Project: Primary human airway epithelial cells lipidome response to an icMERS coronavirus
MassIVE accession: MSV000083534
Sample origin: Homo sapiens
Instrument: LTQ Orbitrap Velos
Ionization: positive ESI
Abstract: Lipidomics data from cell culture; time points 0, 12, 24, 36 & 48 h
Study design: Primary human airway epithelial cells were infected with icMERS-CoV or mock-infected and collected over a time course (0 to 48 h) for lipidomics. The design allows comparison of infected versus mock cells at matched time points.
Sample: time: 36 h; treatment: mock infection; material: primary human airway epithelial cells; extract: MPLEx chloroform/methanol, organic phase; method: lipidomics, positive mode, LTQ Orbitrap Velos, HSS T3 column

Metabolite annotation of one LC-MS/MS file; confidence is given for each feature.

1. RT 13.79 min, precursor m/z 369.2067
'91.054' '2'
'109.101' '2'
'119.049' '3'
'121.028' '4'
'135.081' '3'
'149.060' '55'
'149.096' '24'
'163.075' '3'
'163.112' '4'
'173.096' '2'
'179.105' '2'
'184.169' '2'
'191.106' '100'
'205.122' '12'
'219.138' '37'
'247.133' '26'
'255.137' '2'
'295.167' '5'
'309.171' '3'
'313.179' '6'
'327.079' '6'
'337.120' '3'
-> Composition C23H29O4+; not identified further. (p = 0.97).
Annotated peaks: 313.179 C20H25O3+ (C3H4O lost); 247.133 C15H19O3+; 219.138 C14H19O2+; 205.122 C13H17O2+; 191.106 C12H15O2+; 149.096 C10H13O+; 149.060 C9H9O2+

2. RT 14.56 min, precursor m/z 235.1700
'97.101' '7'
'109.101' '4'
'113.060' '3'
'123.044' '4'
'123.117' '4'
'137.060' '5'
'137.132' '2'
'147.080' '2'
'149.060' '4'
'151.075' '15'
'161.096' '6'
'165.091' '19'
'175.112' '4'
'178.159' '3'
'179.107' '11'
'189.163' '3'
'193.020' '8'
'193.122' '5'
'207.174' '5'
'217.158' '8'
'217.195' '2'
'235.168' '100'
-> C15H23O2+; most likely C15H22O2 as [M+H]+. No structure assigned. (p = 0.93).
Annotated peaks: 235.168 C15H23O2+ (precursor); 217.158 C15H21O+ (H2O lost); 207.174 C14H23O+ (CO lost); 193.122 C12H17O2+ (C3H6 lost); 189.163 C14H21+ (CH2O2 lost); 179.107 C11H15O2+ (C4H8 lost); 175.112 C12H15O+ (C3H8O lost); 165.091 C10H13O2+ (C5H10 lost); 161.096 C11H13O+ (C4H10O lost); 151.075 C9H11O2+ (C6H12 lost); 149.060 C9H9O2+ (C6H14 lost); 147.080 C10H11O+ (C5H12O lost); 137.132 C10H17+ (C5H6O2 lost); 137.060 C8H9O2+ (C7H14 lost); 123.117 C9H15+; 123.044 C7H7O2+; 113.060 C6H9O2+; 109.101 C8H13+; 97.101 C7H13+

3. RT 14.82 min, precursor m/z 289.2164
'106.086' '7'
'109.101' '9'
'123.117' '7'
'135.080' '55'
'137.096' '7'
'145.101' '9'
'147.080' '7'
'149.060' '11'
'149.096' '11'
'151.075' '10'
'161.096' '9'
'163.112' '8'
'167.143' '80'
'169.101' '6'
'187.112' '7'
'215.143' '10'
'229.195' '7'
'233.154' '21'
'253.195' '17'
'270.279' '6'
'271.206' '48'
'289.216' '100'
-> Composition C19H29O2+; not identified further. (p = 1.00).
Annotated peaks: 289.216 C19H29O2+ (precursor); 271.206 C19H27O+ (H2O lost); 253.195 C19H25+ (2 H2O lost); 233.154 C15H21O2+ (C4H8 lost); 229.195 C17H25+ (C2H4O2 lost); 215.143 C15H19O+ (C4H10O lost); 187.112 C13H15O+; 167.143 C11H19O+; 163.112 C11H15O+; 161.096 C11H13O+; 151.075 C9H11O2+; 149.096 C10H13O+; 149.060 C9H9O2+; 147.080 C10H11O+; 145.101 C11H13+; 137.096 C9H13O+; 135.080 C9H11O+; 123.117 C9H15+; 109.101 C8H13+

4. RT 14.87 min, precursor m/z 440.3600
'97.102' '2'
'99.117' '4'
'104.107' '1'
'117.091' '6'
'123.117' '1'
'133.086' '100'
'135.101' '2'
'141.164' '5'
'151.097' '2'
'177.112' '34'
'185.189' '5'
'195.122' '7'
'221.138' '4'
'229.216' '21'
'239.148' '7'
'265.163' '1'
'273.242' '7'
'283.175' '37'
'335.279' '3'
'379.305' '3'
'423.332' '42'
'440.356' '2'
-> C22H50NO7+; most likely C22H46O7 as [M+NH4]+. No structure assigned. (p = 1.00).
Possible structures for C22H46O7 [M+NH4]+ (probability): CCCCCCCCCCOCCOCCOCCOCCOCCOCCO 0.48; CC(C)CCCCCCCOCCOCCOCCOCCOCCOCCO 0.05; other 0.47
Annotated peaks: 440.356 C22H50NO7+ (precursor); 423.332 C22H47O7+ (NH3 lost); 283.175 C12H27O7+; 239.148 C10H23O6+; 229.216 C14H29O2+; 221.138 C10H21O5+; 195.122 C8H19O5+; 185.189 C12H25O+; 177.112 C8H17O4+; 141.164 C10H21+; 133.086 C6H13O3+; 117.091 C6H13O2+; 99.117 C7H15+

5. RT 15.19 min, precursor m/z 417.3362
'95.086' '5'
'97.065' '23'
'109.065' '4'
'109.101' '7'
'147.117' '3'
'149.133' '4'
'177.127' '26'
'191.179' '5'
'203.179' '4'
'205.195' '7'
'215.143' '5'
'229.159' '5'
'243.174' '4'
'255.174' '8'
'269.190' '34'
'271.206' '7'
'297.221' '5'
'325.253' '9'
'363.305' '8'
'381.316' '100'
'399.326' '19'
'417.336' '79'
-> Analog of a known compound (CC(CCCC(C)C1CCC2C3C(O)CC4=CC(=O)CCC4(C)C3CCC12C)C(=O)O); mass difference -13.9793, +H2 -O. That gives C27H44O3 ([M+H]+). The scaffold is a hypothesis.
Annotated peaks: 417.336 C27H45O3+ (precursor); 399.326 C27H43O2+ (H2O lost); 381.316 C27H41O+ (2 H2O lost); 363.305 C27H39+ (3 H2O lost); 271.206 C19H27O+; 243.174 C17H23O+; 229.159 C16H21O+; 215.143 C15H19O+; 177.127 C12H17O+; 149.133 C11H17+; 147.117 C11H15+; 109.101 C8H13+; 97.065 C6H9O+; 95.086 C7H11+

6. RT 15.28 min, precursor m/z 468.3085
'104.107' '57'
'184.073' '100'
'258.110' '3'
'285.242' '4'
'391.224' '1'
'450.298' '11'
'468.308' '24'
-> Lipid: LPC 14:0 (C22H46NO7P, [M+H]+). The spectrum gives chain length, not branching or attachment site.
Annotated peaks: 468.308 C22H47NO7P+ (precursor); 450.298 C22H45NO6P+ (H2O lost); 184.073 C5H15NO4P+; 104.107 C5H14NO+

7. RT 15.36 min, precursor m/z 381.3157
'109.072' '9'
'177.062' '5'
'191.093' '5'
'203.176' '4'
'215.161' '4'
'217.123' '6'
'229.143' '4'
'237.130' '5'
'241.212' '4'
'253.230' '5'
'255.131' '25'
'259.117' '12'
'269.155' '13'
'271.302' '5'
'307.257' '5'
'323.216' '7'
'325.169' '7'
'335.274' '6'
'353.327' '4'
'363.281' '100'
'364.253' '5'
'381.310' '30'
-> No annotation.

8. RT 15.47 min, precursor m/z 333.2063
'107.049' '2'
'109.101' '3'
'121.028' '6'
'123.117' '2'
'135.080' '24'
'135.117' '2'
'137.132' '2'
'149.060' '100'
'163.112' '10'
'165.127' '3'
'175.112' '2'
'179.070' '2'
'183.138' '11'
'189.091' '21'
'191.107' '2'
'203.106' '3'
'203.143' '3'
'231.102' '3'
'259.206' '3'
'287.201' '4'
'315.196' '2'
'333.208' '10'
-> Composition C20H29O4+; not identified further. (p = 0.99).
Annotated peaks: 333.208 C20H29O4+ (precursor); 189.091 C12H13O2+; 183.138 C11H19O2+; 163.112 C11H15O+; 149.060 C9H9O2+; 135.080 C9H11O+; 121.028 C7H5O2+

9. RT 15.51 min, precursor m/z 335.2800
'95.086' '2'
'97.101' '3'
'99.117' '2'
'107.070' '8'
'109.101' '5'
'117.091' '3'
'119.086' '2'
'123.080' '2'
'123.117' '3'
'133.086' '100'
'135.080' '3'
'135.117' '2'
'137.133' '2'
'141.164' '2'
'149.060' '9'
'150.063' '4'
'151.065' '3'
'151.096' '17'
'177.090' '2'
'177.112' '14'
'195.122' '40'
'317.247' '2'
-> C18H39O5+; most likely C18H38O5 as [M+H]+. No structure assigned. (p = 0.96).
Possible structures for C18H38O5 [M+H]+ (probability): 2-[2-[2-(2-decoxyethoxy)ethoxy]ethoxy]ethanol, CCCCCCCCCCOCCOCCOCCOCCO 0.43; other 0.57
Annotated peaks: 195.122 C8H19O5+; 151.096 C6H15O4+; 109.101 C8H13+; 107.070 C4H11O3+

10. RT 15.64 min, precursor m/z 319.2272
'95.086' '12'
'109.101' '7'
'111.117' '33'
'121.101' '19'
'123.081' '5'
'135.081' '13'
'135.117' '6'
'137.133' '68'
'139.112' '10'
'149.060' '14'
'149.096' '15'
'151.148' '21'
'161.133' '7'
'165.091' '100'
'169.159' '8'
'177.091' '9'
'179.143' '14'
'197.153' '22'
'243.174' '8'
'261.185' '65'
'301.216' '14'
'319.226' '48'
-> Composition C20H31O3+; not identified further. (p = 0.99).
Annotated peaks: 319.226 C20H31O3+ (precursor); 301.216 C20H29O2+ (H2O lost); 261.185 C17H25O2+ (C3H6O lost); 243.174 C17H23O+ (C3H8O2 lost); 197.153 C12H21O2+; 179.143 C12H19O+; 177.091 C11H13O2+; 169.159 C11H21O+; 165.091 C10H13O2+; 161.133 C12H17+; 151.148 C11H19+; 149.096 C10H13O+; 149.060 C9H9O2+; 139.112 C9H15O+; 137.133 C10H17+; 135.117 C10H15+; 135.081 C9H11O+; 123.081 C8H11O+; 121.101 C9H13+; 111.117 C8H15+; 109.101 C8H13+; 95.086 C7H11+

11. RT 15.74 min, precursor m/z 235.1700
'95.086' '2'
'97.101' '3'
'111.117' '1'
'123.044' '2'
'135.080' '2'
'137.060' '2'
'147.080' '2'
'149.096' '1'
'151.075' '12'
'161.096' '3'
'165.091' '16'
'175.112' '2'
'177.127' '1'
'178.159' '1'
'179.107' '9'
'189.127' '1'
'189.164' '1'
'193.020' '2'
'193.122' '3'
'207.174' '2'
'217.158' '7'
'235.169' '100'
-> C15H23O2+; most likely C15H22O2 as [M+H]+. No structure assigned. (p = 0.94).
Annotated peaks: 235.169 C15H23O2+ (precursor); 217.158 C15H21O+ (H2O lost); 207.174 C14H23O+ (CO lost); 193.122 C12H17O2+ (C3H6 lost); 189.164 C14H21+ (CH2O2 lost); 189.127 C13H17O+ (C2H6O lost); 179.107 C11H15O2+ (C4H8 lost); 177.127 C12H17O+ (C3H6O lost); 175.112 C12H15O+ (C3H8O lost); 165.091 C10H13O2+ (C5H10 lost); 161.096 C11H13O+ (C4H10O lost); 151.075 C9H11O2+ (C6H12 lost); 149.096 C10H13O+ (C5H10O lost); 147.080 C10H11O+ (C5H12O lost); 137.060 C8H9O2+ (C7H14 lost); 135.080 C9H11O+; 123.044 C7H7O2+; 111.117 C8H15+; 97.101 C7H13+; 95.086 C7H11+

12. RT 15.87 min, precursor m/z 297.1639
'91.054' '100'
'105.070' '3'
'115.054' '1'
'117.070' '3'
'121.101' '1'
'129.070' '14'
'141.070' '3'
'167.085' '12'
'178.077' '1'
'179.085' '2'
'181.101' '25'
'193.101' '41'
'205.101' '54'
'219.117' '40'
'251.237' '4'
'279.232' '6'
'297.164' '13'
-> Composition C23H21+; not identified further. (p = 0.94).
Annotated peaks: 297.164 C23H21+ (precursor); 219.117 C17H15+ (C6H6 lost); 205.101 C16H13+ (C7H8 lost); 193.101 C15H13+; 181.101 C14H13+; 167.085 C13H11+; 129.070 C10H9+; 91.054 C7H7+

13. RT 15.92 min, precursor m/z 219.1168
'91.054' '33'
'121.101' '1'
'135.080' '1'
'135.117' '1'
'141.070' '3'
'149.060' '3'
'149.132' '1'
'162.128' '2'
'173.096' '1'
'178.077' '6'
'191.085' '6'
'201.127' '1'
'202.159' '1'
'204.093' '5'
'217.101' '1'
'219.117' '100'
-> Tentative composition C17H15+. (p = 0.51).
Annotated peaks: 219.117 C17H15+ (precursor); 204.093 C16H12+•; 191.085 C15H11+ (C2H4 lost); 178.077 C14H10+•; 141.070 C11H9+ (C6H6 lost); 91.054 C7H7+

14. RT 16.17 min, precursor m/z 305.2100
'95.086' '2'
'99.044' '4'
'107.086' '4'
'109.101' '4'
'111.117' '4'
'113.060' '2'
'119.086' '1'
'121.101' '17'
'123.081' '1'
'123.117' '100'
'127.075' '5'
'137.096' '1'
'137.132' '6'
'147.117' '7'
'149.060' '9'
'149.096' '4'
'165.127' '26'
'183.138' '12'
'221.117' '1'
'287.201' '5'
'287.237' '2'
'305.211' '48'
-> Composition C19H29O3+; not identified further. (p = 0.98).
Annotated peaks: 305.211 C19H29O3+ (precursor); 287.201 C19H27O2+ (H2O lost); 183.138 C11H19O2+; 165.127 C11H17O+; 149.096 C10H13O+; 149.060 C9H9O2+; 147.117 C11H15+; 137.132 C10H17+; 127.075 C7H11O2+; 123.117 C9H15+; 121.101 C9H13+; 111.117 C8H15+; 109.101 C8H13+; 99.044 C5H7O2+

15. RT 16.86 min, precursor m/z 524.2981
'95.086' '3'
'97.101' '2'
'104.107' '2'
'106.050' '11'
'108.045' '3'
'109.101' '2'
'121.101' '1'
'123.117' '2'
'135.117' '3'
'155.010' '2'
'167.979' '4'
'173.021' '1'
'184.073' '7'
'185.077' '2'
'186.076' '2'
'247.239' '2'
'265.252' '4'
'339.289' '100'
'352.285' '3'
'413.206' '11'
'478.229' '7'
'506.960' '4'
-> C24H47NO9P+; most likely C24H46NO9P as [M+H]+. No structure assigned. (p = 1.00).
Annotated peaks: 413.206 C21H34O6P+; 339.289 C21H39O3+; 184.073 C5H15NO4P+; 106.050 C3H8NO3+

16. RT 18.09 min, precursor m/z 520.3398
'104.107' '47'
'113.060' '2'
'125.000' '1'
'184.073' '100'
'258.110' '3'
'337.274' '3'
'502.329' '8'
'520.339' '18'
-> Level 3: LPC 18:2 | C26H50NO7P | [M+H]+. The chain is known only by its carbons and double bonds.
Annotated peaks: 520.339 C26H51NO7P+ (precursor); 502.329 C26H49NO6P+ (H2O lost); 184.073 C5H15NO4P+; 104.107 C5H14NO+

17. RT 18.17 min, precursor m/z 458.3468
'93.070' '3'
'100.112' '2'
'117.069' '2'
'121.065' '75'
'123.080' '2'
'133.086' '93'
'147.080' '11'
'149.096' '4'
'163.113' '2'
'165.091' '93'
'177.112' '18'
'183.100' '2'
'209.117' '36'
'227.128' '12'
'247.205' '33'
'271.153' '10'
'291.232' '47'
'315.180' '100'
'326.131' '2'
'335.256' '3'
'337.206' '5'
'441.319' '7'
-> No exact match. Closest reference: MG 18:3 ([M+NH4]+ 370.2952), shifted by +88.0524 (+C4H8O2). Formula C25H44O6, [M+NH4]+. The link is tentative.
Annotated peaks: 315.180 C16H27O6+; 271.153 C14H23O5+; 247.205 C17H27O+; 227.128 C12H19O4+; 209.117 C12H17O3+; 165.091 C10H13O2+; 147.080 C10H11O+; 121.065 C8H9O+; 93.070 C7H9+

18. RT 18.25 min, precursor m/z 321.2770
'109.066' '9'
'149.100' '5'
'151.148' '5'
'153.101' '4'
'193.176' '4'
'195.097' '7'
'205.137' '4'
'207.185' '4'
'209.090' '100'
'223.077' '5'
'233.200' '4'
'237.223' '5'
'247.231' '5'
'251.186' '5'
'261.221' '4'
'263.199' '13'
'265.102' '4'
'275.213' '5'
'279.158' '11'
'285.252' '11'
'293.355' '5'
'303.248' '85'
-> Not annotated.

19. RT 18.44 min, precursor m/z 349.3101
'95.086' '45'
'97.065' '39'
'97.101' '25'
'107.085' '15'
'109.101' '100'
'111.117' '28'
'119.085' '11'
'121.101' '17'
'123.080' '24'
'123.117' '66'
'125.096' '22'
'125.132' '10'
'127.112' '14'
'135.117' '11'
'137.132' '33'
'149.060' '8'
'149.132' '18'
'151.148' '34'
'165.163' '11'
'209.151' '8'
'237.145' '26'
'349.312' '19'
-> Composition C23H41O2+; not identified further. (p = 0.97).
Annotated peaks: 349.312 C23H41O2+ (precursor); 165.163 C12H21+; 151.148 C11H19+; 149.132 C11H17+; 137.132 C10H17+; 135.117 C10H15+; 127.112 C8H15O+; 125.132 C9H17+; 125.096 C8H13O+; 123.117 C9H15+; 123.080 C8H11O+; 121.101 C9H13+; 119.085 C9H11+; 111.117 C8H15+; 109.101 C8H13+; 107.085 C8H11+; 97.101 C7H13+; 97.065 C6H9O+; 95.086 C7H11+

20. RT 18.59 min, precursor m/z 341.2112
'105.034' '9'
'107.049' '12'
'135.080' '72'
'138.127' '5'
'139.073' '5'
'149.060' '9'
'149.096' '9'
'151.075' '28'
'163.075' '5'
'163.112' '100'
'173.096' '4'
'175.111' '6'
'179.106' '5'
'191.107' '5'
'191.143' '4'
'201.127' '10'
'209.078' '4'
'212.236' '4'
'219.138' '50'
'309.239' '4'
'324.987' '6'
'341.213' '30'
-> Composition C22H29O3+; not identified further. (p = 1.00).
Annotated peaks: 341.213 C22H29O3+ (precursor); 219.138 C14H19O2+; 201.127 C14H17O+; 191.143 C13H19O+; 191.107 C12H15O2+; 179.106 C11H15O2+; 175.111 C12H15O+; 173.096 C12H13O+; 163.112 C11H15O+; 163.075 C10H11O2+; 151.075 C9H11O2+; 149.096 C10H13O+; 149.060 C9H9O2+; 135.080 C9H11O+; 107.049 C7H7O+; 105.034 C7H5O+

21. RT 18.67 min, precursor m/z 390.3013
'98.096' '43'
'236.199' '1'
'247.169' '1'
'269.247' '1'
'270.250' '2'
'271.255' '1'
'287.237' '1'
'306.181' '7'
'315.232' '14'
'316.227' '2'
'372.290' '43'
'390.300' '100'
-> C24H40NO3+; most likely C24H39NO3 as [M+H]+. No structure assigned. (p = 0.93).
Annotated peaks: 390.300 C24H40NO3+ (precursor); 372.290 C24H38NO2+ (H2O lost); 316.227 C20H30NO2+ (C4H10O lost); 315.232 C21H31O2+ (C3H9NO lost); 98.096 C6H12N+

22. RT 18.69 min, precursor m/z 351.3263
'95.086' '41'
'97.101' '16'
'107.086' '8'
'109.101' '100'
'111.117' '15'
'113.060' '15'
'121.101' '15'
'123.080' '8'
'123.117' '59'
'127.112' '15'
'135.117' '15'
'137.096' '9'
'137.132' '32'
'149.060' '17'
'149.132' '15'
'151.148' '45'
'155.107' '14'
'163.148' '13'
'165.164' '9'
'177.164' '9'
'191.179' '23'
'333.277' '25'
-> Composition C23H43O2+; not identified further. (p = 0.99).
Annotated peaks: 191.179 C14H23+; 177.164 C13H21+; 165.164 C12H21+; 163.148 C12H19+; 155.107 C9H15O2+; 151.148 C11H19+; 149.132 C11H17+; 137.132 C10H17+; 137.096 C9H13O+; 135.117 C10H15+; 127.112 C8H15O+; 123.117 C9H15+; 123.080 C8H11O+; 121.101 C9H13+; 113.060 C6H9O2+; 111.117 C8H15+; 109.101 C8H13+; 107.086 C8H11+; 97.101 C7H13+; 95.086 C7H11+

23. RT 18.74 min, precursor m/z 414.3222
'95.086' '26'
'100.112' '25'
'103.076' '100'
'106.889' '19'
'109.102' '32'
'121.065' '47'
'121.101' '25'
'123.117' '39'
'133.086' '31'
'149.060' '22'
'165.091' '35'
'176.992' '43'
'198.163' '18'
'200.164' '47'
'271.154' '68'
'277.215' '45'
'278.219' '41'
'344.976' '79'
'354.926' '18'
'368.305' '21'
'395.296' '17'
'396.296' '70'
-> Composition C23H44NO5+; not identified further. (p = 0.99).
Annotated peaks: 271.154 C14H23O5+; 200.164 C11H22NO2+; 165.091 C10H13O2+; 149.060 C9H9O2+; 123.117 C9H15+; 121.101 C9H13+; 121.065 C8H9O+; 109.102 C8H13+; 103.076 C5H11O2+; 95.086 C7H11+

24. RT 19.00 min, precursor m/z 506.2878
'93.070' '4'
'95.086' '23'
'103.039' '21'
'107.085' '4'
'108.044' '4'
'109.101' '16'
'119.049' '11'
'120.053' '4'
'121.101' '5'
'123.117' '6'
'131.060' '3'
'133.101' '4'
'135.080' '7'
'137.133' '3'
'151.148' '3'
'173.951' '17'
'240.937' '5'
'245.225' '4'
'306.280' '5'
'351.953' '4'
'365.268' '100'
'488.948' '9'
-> Composition C24H45NO8P+; not identified further. (p = 0.98).
Annotated peaks: 365.268 C22H37O4+; 306.280 C20H36NO+; 245.225 C18H29+; 135.080 C9H11O+; 123.117 C9H15+; 121.101 C9H13+; 119.049 C8H7O+; 109.101 C8H13+; 103.039 C4H7O3+; 95.086 C7H11+; 93.070 C7H9+

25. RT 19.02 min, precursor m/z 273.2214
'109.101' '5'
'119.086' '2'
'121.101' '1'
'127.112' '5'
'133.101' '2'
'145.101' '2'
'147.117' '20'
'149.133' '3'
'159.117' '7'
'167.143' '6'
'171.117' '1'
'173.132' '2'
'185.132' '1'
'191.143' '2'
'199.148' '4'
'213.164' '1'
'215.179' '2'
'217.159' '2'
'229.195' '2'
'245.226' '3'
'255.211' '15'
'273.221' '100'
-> Composition C19H29O+; not identified further. (p = 1.00).
Annotated peaks: 273.221 C19H29O+ (precursor); 255.211 C19H27+ (H2O lost); 245.226 C18H29+ (CO lost); 229.195 C17H25+ (C2H4O lost); 217.159 C15H21O+ (C4H8 lost); 215.179 C16H23+ (C3H6O lost); 213.164 C16H21+ (C3H8O lost); 199.148 C15H19+ (C4H10O lost); 191.143 C13H19O+ (C6H10 lost); 185.132 C14H17+ (C5H12O lost); 173.132 C13H17+; 171.117 C13H15+; 167.143 C11H19O+; 159.117 C12H15+; 149.133 C11H17+; 147.117 C11H15+; 145.101 C11H13+; 133.101 C10H13+; 127.112 C8H15O+; 121.101 C9H13+; 119.086 C9H11+; 109.101 C8H13+
